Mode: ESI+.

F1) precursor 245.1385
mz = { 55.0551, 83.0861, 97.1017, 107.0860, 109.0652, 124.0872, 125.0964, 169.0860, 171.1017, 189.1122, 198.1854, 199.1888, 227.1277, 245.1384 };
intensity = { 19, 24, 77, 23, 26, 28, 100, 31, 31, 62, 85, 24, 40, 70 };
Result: Composition C12H21O5+; not identified further. RT = 176 s.
Annotated peaks: 55.0551: C4H7+; 83.0861: C6H11+; 97.1017: C7H13+; 107.0860: C8H11+; 109.0652: C7H9O+; 125.0964: C8H13O+; 169.0860: C9H13O3+; 171.1017: C9H15O3+; 189.1122: C9H17O4+; 227.1277: C12H19O4+; 245.1384: C12H21O5+ precursor

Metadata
Species: Homo sapiens
Mass spectrometer: Q Exactive
Study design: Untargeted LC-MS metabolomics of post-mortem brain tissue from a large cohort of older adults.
Sample: material: brain tissue
Title: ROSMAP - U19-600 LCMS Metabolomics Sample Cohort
Keywords: brain
MassIVE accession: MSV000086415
